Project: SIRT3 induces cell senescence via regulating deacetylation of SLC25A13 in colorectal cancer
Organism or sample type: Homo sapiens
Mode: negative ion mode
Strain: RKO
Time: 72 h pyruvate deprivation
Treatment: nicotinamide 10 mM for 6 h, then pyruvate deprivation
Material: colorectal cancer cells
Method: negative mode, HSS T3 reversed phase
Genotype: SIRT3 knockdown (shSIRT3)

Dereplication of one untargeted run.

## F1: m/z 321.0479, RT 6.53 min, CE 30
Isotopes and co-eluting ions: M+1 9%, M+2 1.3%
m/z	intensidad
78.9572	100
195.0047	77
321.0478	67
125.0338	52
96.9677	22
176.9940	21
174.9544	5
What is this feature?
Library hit: Thymidine 5'-monophosphate; C10H15N2O8P; [M-H]-; Cc1cn(C2CC(O)C(COP(=O)(O)O)O2)c(=O)[nH]c1=O. A positional isomer or stereoisomer could give the same spectrum. (Nucleosides, nucleotides, and analogues > Pyrimidine nucleotides).
Peak assignments: 174.9544: C3N2O5P-; 176.9940: C5H6O5P-; 195.0047: C5H8O6P- (piece *C1CC(O)C(COP(=O)(O)O)O1); 321.0478: precursor

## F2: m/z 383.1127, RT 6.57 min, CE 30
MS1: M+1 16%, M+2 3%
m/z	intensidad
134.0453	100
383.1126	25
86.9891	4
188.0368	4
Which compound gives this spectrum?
Neutral formula C14H20N6O5S ([M-H]-); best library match S-adenosylhomocysteine, SMILES Nc1ncnc2c1ncn2C1OC(CSCCC(N)C(=O)O)C(O)C1O. Belongs to 5-deoxyribonucleosides.
Peak assignments: 134.0453: C4H8NO4-; 383.1126: precursor

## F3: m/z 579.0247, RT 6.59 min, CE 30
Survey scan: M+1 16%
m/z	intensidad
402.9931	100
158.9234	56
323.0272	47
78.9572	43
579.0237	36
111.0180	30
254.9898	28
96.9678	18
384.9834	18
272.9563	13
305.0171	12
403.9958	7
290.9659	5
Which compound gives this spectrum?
Putatively Uridine 5'-diphosphoglucuronic acid (C15H22N2O18P2, [M-H]-): O=C(O)C1OC(OP(=O)(O)OP(=O)(O)OCC2OC(n3ccc(O)nc3=O)C(O)C2O)C(O)C(O)C1O Regioisomers cannot be ruled out by MS2. Belongs to Nucleosides, nucleotides, and analogues > Pyrimidine nucleotides.
Peak assignments: 254.9898: C6H8O9P-; 290.9659: C5H9O10P2-; 323.0272: C9H12N2O9P-; 402.9931: C9H13N2O12P2-; 579.0237: precursor

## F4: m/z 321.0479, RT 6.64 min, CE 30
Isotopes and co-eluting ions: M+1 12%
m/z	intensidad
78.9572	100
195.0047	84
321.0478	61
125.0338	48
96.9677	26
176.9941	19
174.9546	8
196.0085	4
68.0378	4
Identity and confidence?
C10H15N2O8P, seen as [M-H]-. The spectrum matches Thymidine 5'-monophosphate, C(OP(=O)(O)O)C1OC(n2cc(C)c(=O)[nH]c2=O)CC1O (MSI level 2). Compound class: Nucleosides, nucleotides, and analogues > Pyrimidine nucleotides.
Peak assignments: 174.9546: C3N2O5P-; 176.9941: C5H6O5P-; 195.0047: C5H8O6P- (piece *C1CC(O)C(COP(=O)(O)O)O1); 321.0478: precursor

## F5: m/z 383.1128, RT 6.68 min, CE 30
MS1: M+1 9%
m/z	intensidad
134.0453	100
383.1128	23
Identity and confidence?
Putatively S-adenosylhomocysteine (C14H20N6O5S, [M-H]-): Nc1ncnc2c1ncn2C1OC(CSCCC(N)C(=O)O)C(O)C1O. Belongs to Nucleosides, nucleotides, and analogues / 5-deoxyribonucleosides.
Peak assignments: 134.0453: C4H8NO4-; 383.1128: precursor

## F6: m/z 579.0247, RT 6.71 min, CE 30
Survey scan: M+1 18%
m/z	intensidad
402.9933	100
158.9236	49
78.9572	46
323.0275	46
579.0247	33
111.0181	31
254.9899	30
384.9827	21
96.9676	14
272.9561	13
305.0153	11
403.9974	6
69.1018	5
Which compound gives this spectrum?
Neutral formula C15H22N2O18P2 ([M-H]-); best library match Uridine 5'-diphosphoglucuronic acid, SMILES O=C(O)C1OC(OP(=O)(O)OP(=O)(O)OCC2OC(n3ccc(O)nc3=O)C(O)C2O)C(O)C(O)C1O. Isomers are not excluded. (Pyrimidine nucleotides).
Peak assignments: 254.9899: C6H8O9P-; 305.0153: C9H10N2O8P-; 402.9933: C9H13N2O12P2-; 579.0247: precursor

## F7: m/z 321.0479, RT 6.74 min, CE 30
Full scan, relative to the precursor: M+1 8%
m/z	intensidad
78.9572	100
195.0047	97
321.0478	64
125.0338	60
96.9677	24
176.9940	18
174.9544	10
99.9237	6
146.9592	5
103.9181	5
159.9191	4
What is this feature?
Putatively Thymidine 5'-monophosphate (C10H15N2O8P, [M-H]-): Cc1cn(C2CC(O)C(COP(=O)(O)O)O2)c(=O)[nH]c1=O Isomers are not excluded. (Nucleosides, nucleotides, and analogues > Pyrimidine nucleotides).
Peak assignments: 146.9592: C2N2O4P-; 174.9544: C3N2O5P-; 176.9940: C5H6O5P-; 195.0047: C5H8O6P- (piece *C1CC(O)C(COP(=O)(O)O)O1); 321.0478: precursor

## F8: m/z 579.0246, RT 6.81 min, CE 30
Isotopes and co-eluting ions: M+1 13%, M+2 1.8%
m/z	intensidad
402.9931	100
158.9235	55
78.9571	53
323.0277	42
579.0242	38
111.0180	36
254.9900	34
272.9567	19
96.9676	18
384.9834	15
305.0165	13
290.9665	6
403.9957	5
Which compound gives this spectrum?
Uridine 5'-diphosphoglucuronic acid, C15H22N2O18P2, [M-H]-, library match (level 2). SMILES O=C(O)C1OC(OP(=O)(O)OP(=O)(O)OCC2OC(n3ccc(O)nc3=O)C(O)C2O)C(O)C(O)C1O No standard was run, so an isomer is possible. Class: Pyrimidine nucleotides.
Peak assignments: 254.9900: C6H8O9P-; 290.9665: C5H9O10P2-; 305.0165: C9H10N2O8P-; 323.0277: C7H17O10P2-; 402.9931: C9H13N2O12P2-; 579.0242: precursor

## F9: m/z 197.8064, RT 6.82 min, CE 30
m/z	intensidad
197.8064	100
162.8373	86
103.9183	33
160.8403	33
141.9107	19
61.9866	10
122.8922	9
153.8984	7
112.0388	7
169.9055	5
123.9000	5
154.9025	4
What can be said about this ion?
Unassigned.

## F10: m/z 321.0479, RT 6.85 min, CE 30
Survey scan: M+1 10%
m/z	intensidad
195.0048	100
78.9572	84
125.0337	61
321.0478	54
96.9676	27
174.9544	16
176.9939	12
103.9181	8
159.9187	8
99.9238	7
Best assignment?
Putatively Thymidine 5'-monophosphate (C10H15N2O8P, [M-H]-): Cc1cn(C2CC(O)C(COP(=O)(O)O)O2)c(=O)[nH]c1=O Isomers are not excluded. Compound class: Nucleosides, nucleotides, and analogues > Pyrimidine nucleotides.
Peak assignments: 174.9544: C3N2O5P-; 176.9939: C5H6O5P-; 195.0048: C5H8O6P- (piece *C1CC(O)C(COP(=O)(O)O)O1); 321.0478: precursor

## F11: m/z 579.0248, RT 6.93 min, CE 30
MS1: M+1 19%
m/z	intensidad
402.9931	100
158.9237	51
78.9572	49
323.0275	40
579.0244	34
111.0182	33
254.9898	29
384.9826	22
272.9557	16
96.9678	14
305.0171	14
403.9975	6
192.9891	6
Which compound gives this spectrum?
[M-H]- of Uridine 5'-diphosphoglucuronic acid (C15H22N2O18P2); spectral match. O=C(O)C1OC(OP(=O)(O)OP(=O)(O)OCC2OC(n3ccc(O)nc3=O)C(O)C2O)C(O)C(O)C1O Regioisomers cannot be ruled out by MS2. Class: Pyrimidine nucleotides.
Peak assignments: 192.9891: C5H6O6P-; 254.9898: C6H8O9P-; 402.9931: C9H13N2O12P2-; 579.0244: precursor

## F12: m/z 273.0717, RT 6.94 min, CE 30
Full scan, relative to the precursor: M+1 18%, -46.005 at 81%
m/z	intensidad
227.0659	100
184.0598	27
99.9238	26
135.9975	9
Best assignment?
Ion formula C10H13N2O7-; adduct and structure open. Estimated probability 1.00.
Peak assignments: 184.0598: C8H10NO4- (loss of C2H3NO3); 227.0659: C9H11N2O5- (loss of CH2O2)

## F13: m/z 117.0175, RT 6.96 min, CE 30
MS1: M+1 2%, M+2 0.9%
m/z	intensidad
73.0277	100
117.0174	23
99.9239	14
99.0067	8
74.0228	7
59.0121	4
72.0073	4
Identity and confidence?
Unassigned.

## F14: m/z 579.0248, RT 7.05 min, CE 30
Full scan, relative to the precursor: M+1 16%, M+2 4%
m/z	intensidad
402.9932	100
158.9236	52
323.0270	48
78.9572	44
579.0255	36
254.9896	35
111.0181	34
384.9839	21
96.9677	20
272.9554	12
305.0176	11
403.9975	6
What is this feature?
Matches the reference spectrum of Uridine 5'-diphosphoglucuronic acid. Formula C15H22N2O18P2, ion [M-H]-, structure O=C(O)C1OC(OP(=O)(O)OP(=O)(O)OCC2OC(n3ccc(O)nc3=O)C(O)C2O)C(O)C(O)C1O. No standard was run, so an isomer is possible. (Pyrimidine nucleotides).
Peak assignments: 254.9896: C6H8O9P-; 272.9554: C5H7O9P2-; 305.0176: C7H15O9P2-; 323.0270: C9H12N2O9P-; 402.9932: C9H13N2O12P2-; 579.0255: precursor

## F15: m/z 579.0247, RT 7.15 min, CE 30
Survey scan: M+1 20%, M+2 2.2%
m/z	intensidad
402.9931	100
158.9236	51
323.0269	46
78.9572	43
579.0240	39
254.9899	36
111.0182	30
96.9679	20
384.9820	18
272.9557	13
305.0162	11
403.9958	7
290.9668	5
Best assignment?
Level 2: Uridine 5'-diphosphoglucuronic acid | C15H22N2O18P2 | [M-H]- | O=C(O)C1OC(OP(=O)(O)OP(=O)(O)OCC2OC(n3ccc(O)nc3=O)C(O)C2O)C(O)C(O)C1O Isomers are not excluded. (Pyrimidine nucleotides).
Peak assignments: 254.9899: C6H8O9P-; 290.9668: C5H9O10P2-; 305.0162: C9H10N2O8P-; 323.0269: C9H12N2O9P-; 384.9820: C9H11N2O11P2-; 402.9931: C9H13N2O12P2-; 579.0240: precursor

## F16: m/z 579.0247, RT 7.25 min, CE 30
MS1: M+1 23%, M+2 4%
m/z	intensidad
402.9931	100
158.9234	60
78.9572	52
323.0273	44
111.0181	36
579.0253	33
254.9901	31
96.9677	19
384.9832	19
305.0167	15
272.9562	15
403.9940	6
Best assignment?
Putatively Uridine 5'-diphosphoglucuronic acid (C15H22N2O18P2, [M-H]-): O=C(O)C1OC(OP(=O)(O)OP(=O)(O)OCC2OC(n3ccc(O)nc3=O)C(O)C2O)C(O)C(O)C1O Isomers are not excluded.
Peak assignments: 254.9901: C6H8O9P-; 305.0167: C9H10N2O8P-; 402.9931: C9H13N2O12P2-; 579.0253: precursor

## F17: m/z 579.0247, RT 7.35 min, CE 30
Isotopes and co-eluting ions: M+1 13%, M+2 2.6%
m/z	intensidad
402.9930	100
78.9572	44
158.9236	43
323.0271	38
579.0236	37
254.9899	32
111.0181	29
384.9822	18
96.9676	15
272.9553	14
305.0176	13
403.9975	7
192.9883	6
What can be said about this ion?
[M-H]- of Uridine 5'-diphosphoglucuronic acid (C15H22N2O18P2); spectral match. O=C(O)C1OC(OP(=O)(O)OP(=O)(O)OCC2OC(n3ccc(O)nc3=O)C(O)C2O)C(O)C(O)C1O A positional isomer or stereoisomer could give the same spectrum.
Peak assignments: 254.9899: C6H8O9P-; 272.9553: C5H7O9P2-; 305.0176: C7H15O9P2-; 323.0271: C9H12N2O9P-; 402.9930: C9H13N2O12P2-; 579.0236: precursor

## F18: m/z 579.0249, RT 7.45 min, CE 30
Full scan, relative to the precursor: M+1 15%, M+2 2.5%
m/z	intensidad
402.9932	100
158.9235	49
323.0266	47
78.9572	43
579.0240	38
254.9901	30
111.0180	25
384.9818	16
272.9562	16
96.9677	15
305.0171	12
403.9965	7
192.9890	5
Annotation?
Putatively Uridine 5'-diphosphoglucuronic acid (C15H22N2O18P2, [M-H]-): C1(COP(=O)(O)OP(=O)(O)OC2OC(C(=O)O)C(O)C(O)C2O)OC(n2ccc(O)nc2=O)C(O)C1O Isomers are not excluded. (Nucleosides, nucleotides, and analogues > Pyrimidine nucleotides).
Peak assignments: 192.9890: C5H6O6P-; 254.9901: C6H8O9P-; 323.0266: C9H12N2O9P-; 384.9818: C9H11N2O11P2-; 402.9932: C9H13N2O12P2-; 579.0240: precursor

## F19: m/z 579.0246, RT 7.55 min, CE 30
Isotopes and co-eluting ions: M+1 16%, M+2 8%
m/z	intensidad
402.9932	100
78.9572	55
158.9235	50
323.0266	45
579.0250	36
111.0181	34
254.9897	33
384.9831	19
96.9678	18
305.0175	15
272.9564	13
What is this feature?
[M-H]- of Uridine 5'-diphosphoglucuronic acid (C15H22N2O18P2); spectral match. O=C(O)C1OC(OP(=O)(O)OP(=O)(O)OCC2OC(n3ccc(O)nc3=O)C(O)C2O)C(O)C(O)C1O A positional isomer or stereoisomer could give the same spectrum.
Peak assignments: 254.9897: C6H8O9P-; 305.0175: C7H15O9P2-; 323.0266: C9H12N2O9P-; 402.9932: C9H13N2O12P2-; 579.0250: precursor

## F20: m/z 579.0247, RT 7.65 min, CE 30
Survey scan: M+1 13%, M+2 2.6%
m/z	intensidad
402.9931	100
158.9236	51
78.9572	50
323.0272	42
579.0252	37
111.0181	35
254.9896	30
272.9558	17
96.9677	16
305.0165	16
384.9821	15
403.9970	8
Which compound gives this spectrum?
Putatively Uridine 5'-diphosphoglucuronic acid (C15H22N2O18P2, [M-H]-): c1(O)ccn(C2OC(COP(=O)(O)OP(=O)(O)OC3OC(C(=O)O)C(O)C(O)C3O)C(O)C2O)c(=O)n1 Isomers are not excluded.
Peak assignments: 254.9896: C6H8O9P-; 305.0165: C9H10N2O8P-; 323.0272: C9H12N2O9P-; 402.9931: C9H13N2O12P2-; 579.0252: precursor

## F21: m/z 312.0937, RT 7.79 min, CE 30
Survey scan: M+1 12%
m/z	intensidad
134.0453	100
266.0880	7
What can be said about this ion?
Ion formula C11H14N5O6-; adduct and structure open. Class: Purine nucleosides. Estimated probability 1.00.
Peak assignments: 134.0453: C4H8NO4-; 266.0880: C10H12N5O4- (loss of CH2O2)

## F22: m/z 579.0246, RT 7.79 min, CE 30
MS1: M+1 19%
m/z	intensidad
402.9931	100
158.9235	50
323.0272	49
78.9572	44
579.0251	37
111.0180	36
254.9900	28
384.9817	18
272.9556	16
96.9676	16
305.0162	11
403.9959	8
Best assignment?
[M-H]-, C15H22N2O18P2, O=C(O)C1OC(OP(=O)(O)OP(=O)(O)OCC2OC(n3ccc(O)nc3=O)C(O)C2O)C(O)C(O)C1O, Uridine 5'-diphosphoglucuronic acid [level 2] No standard was run, so an isomer is possible.
Peak assignments: 254.9900: C6H8O9P-; 305.0162: C9H10N2O8P-; 323.0272: C9H12N2O9P-; 384.9817: C9H11N2O11P2-; 402.9931: C9H13N2O12P2-; 579.0251: precursor

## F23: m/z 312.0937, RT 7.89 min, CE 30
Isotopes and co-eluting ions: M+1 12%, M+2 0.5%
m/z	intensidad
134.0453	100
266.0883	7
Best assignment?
Ion formula C11H14N5O6-; adduct and structure open. Class: Purine nucleosides. Estimated probability 1.00.
Peak assignments: 134.0453: C4H8NO4-; 266.0883: C10H12N5O4- (loss of CH2O2)

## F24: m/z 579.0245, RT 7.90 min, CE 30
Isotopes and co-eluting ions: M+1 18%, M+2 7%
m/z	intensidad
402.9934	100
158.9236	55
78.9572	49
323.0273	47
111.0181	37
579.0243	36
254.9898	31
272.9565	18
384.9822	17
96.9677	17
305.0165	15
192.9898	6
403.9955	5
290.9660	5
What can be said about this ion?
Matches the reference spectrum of Uridine 5'-diphosphoglucuronic acid. Formula C15H22N2O18P2, ion [M-H]-, structure O=C(O)C1OC(OP(=O)(O)OP(=O)(O)OCC2OC(n3ccc(O)nc3=O)C(O)C2O)C(O)C(O)C1O. Regioisomers cannot be ruled out by MS2.
Peak assignments: 192.9898: C5H6O6P-; 254.9898: C6H8O9P-; 290.9660: C5H9O10P2-; 305.0165: C9H10N2O8P-; 402.9934: C9H13N2O12P2-; 579.0243: precursor

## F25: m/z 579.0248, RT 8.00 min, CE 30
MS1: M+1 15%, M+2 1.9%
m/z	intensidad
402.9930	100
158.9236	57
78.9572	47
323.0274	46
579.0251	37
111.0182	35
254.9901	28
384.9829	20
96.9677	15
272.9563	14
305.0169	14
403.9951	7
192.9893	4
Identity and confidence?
Putatively Uridine 5'-diphosphoglucuronic acid (C15H22N2O18P2, [M-H]-): O=C(O)C1OC(OP(=O)(O)OP(=O)(O)OCC2OC(n3ccc(O)nc3=O)C(O)C2O)C(O)C(O)C1O No standard was run, so an isomer is possible. (Nucleosides, nucleotides, and analogues > Pyrimidine nucleotides).
Peak assignments: 192.9893: C5H6O6P-; 254.9901: C6H8O9P-; 402.9930: C9H13N2O12P2-; 579.0251: precursor
